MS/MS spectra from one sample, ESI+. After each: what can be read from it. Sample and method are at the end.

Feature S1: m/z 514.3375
81.0708; 3 | 95.0864; 3 | 105.0706; 3 | 107.0859; 2 | 135.1174; 3
159.1168; 3 | 161.1075; 19 | 213.1643; 3 | 243.2110; 3 | 245.1539; 5 C16H21O2+
261.2212; 6 C18H29O+ | 319.2455; 3 | 337.2529; 7 C24H33O+ (C3H15NO7 lost) | 353.2475; 4 | 355.2632; 100 C24H35O2+ (C3H13NO6 lost)
356.2665; 28 | 373.2737; 8 C24H37O3+ (C3H11NO5 lost) | 443.2791; 4 C27H39O5+ (H9NO3 lost)
Assignment: C27H48NO8+; most likely C27H44O8 as [M+NH4]+. No structure assigned. Retention 558 s.
Candidates for C27H44O8 [M+NH4]+, with the chance of each: CC(CCC(=O)OC(=O)C(O)CO)C1CCC2C3C(O)CC4CC(O)CCC4(C)C3CC(O)C12C (7%); CC(CCC(=O)O)C1CCC2C3C(O)CC4CC(OC(=O)OCCO)CCC4(C)C3CC(O)C12C (in silico) (4%); something else (89%)

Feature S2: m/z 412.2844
76.0403; 65 C2H6NO2+ | 107.0861; 18 C8H11+ | 147.1170; 17 C11H15+ | 158.0813; 48 C7H12NO3+ | 159.1173; 19 C12H15+
185.1327; 18 C14H17+ | 199.1486; 25 C15H19+ | 209.1326; 47 C16H17+ | 211.1484; 20 C16H19+ | 213.1638; 35 C16H21+ (C10H17NO3 lost)
227.1433; 48 C16H19O+ (C10H19NO2 lost) | 239.1070; 21 C16H15O2+ (C10H23NO lost) | 319.2422; 71 C24H31+ (C2H7NO3 lost) | 320.2462; 19 | 337.2527; 100 C24H33O+ (C2H5NO2 lost)
338.2556; 22 | 339.2685; 21 C24H35O+ (C2H3NO2 lost) | 412.2846; 70 precursor
Assignment: Ion formula C26H38NO3+; adduct and structure open. Possibly formed in the source. Retention 563 s.

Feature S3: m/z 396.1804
105.0706; 44 C8H9+ | 115.0759; 23 C6H11O2+ | 143.0708; 42 | 165.0912; 22 C10H13O2+ | 211.1129; 23 C15H15O+ (C8H11NO4 lost)
237.1278; 20 C17H17O+ (C6H9NO4 lost) | 263.1069; 69 C18H15O2+ (C5H11NO3 lost) | 265.1228; 25 C18H17O2+ (C5H9NO3 lost) | 303.1370; 21 | 316.1340; 23 C21H18NO2+ (C2H8O3 lost)
318.1495; 58 C21H20NO2+ (C2H6O3 lost) | 319.1586; 29 C21H21NO2+• | 336.1598; 100 C21H22NO3+ (C2H4O2 lost) | 337.1657; 22 | 346.1442; 33 C22H20NO3+ (CH6O2 lost)
364.1543; 56 C22H22NO4+ (CH4O lost) | 378.1714; 24 C23H24NO4+ (H2O lost) | 396.1821; 36 precursor
Assignment: C23H26NO5+; most likely C23H25NO5 as [M+H]+. No structure assigned. Retention 554 s.

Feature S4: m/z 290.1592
55.0554; 16 C4H7+ | 69.0710; 11 C5H9+ | 71.0865; 41 C5H11+ | 73.0658; 66 C4H9O+ | 85.0657; 9 C5H9O+
89.0242; 12 C3H5O3+ | 97.1019; 54 C7H13+ (C6H11NO6 lost) | 101.0240; 26 C4H5O3+ (C9H19NO3 lost) | 101.0604; 60 C5H9O2+ (C8H15NO4 lost) | 105.0705; 12 C8H9+ (C5H15NO6 lost)
115.0758; 40 C6H11O2+ (C7H13NO4 lost) | 117.0551; 14 C5H9O3+ (C8H15NO3 lost) | 121.0288; 17 C7H5O2+ (C6H19NO4 lost) | 129.0551; 24 C6H9O3+ (C7H15NO3 lost) | 133.0865; 13 C6H13O3+ (C7H11NO3 lost)
143.0707; 100 | 172.0969; 24 C8H14NO3+ (C5H10O3 lost) | 185.1175; 15 C10H17O3+ (C3H7NO3 lost)
Assignment: Ion formula C13H24NO6+; adduct and structure open. Retention 537 s.

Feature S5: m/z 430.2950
76.0403; 68 C2H6NO2+ | 158.0814; 46 C7H12NO3+ | 159.1171; 26 C12H15+ | 185.1329; 27 C14H17+ | 199.1483; 28 C15H19+
201.1644; 23 C15H21+ | 209.1332; 62 C16H17+ | 213.1281; 35 C15H17O+ | 213.1635; 23 | 227.1431; 67 C16H19O+
319.2421; 73 C24H31+ (C2H9NO4 lost) | 321.2577; 35 C24H33+ (C2H7NO4 lost) | 336.1602; 28 | 337.2529; 100 C24H33O+ (C2H7NO3 lost) | 338.2555; 27
339.2682; 53 C24H35O+ (C2H5NO3 lost) | 412.2848; 67 C26H38NO3+ (H2O lost) | 414.3000; 58
Assignment: [M+H-2H2O]+ of C26H43NO6: glycocholic acid, CC(CCC(=O)NCC(=O)O)C1CCC2C3C(O)CC4CC(O)CCC4(C)C3CC(O)C12C, or an isomer much like it. Retention 556 s.
Candidates for C26H43NO6 [M+H-2H2O]+, with the chance of each: glycocholic acid, CC(CCC(=O)NCC(=O)O)C1CCC2C3C(O)CC4CC(O)CCC4(C)C3CC(O)C12C (31%); CC(CCC(=O)NCC(=O)O)C1CCC2C3(O)CCC4CC(O)CCC4(C)C3CC(O)C12C (7%); something else (62%)

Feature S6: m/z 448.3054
76.0403; 50 C2H6NO2+ | 158.0814; 32 C7H12NO3+ | 159.1168; 16 C12H15+ | 199.1488; 18 C15H19+ | 201.1643; 15 C15H21+
209.1329; 43 C16H17+ | 211.1487; 14 C16H19+ | 213.1640; 26 C16H21+ | 227.1432; 48 C16H19O+ | 319.2422; 67 C24H31+ (C2H11NO5 lost)
320.2464; 18 | 321.2579; 15 C24H33+ (C2H9NO5 lost) | 337.2527; 100 C24H33O+ (C2H9NO4 lost) | 338.2562; 30 | 339.2680; 32 C24H35O+ (C2H7NO4 lost)
412.2845; 80 C26H38NO3+ (2 H2O lost) | 413.2879; 30 | 414.2996; 60
Assignment: Ion formula C26H42NO5+; adduct and structure open. Class: Steroids and steroid derivatives. Retention 554 s.

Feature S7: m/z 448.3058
76.0403; 58 C2H6NO2+ | 143.0706; 25 | 158.0813; 34 C7H12NO3+ | 159.1169; 21 C12H15+ | 181.0839; 21
199.1484; 19 C15H19+ | 209.1332; 38 C16H17+ | 213.1638; 28 C16H21+ | 227.1432; 48 C16H19O+ | 319.2422; 63 C24H31+ (C2H11NO5 lost)
320.2470; 20 | 321.2581; 26 C24H33+ (C2H9NO5 lost) | 337.2527; 100 C24H33O+ (C2H9NO4 lost) | 338.2557; 29 | 339.2681; 45 C24H35O+ (C2H7NO4 lost)
412.2845; 84 C26H38NO3+ (2 H2O lost) | 413.2878; 26 | 414.2998; 84
Assignment: Ion formula C26H42NO5+; adduct and structure open. Retention 565 s.

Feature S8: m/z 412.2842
76.0402; 77 C2H6NO2+ | 158.0813; 44 C7H12NO3+ | 159.1168; 21 C12H15+ | 185.1329; 21 C14H17+ | 199.1482; 25 C15H19+
201.1641; 21 C15H21+ | 209.1328; 42 C16H17+ | 211.1485; 22 C16H19+ | 213.1285; 23 C15H17O+ (C11H21NO2 lost) | 213.1637; 29 C16H21+ (C10H17NO3 lost)
227.1433; 46 C16H19O+ (C10H19NO2 lost) | 227.1784; 24 | 267.0540; 31 | 319.2421; 61 C24H31+ (C2H7NO3 lost) | 337.2527; 100 C24H33O+ (C2H5NO2 lost)
338.2561; 26 | 339.2679; 25 C24H35O+ (C2H3NO2 lost) | 412.2846; 57 precursor
Assignment: Ion formula C26H38NO3+; adduct and structure open. Possibly formed in the source. Retention 553 s.

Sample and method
Organism: Fusarium fujikuroi
Acquired on: Q Exactive
Material: culture extract
Medium: high-nitrogen ICI medium (60 mM NH4NO3)
Treatment: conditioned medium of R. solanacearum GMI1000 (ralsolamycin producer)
Dataset: Fusarium
Tags: Co-Culture 10% ICI 100% ICI
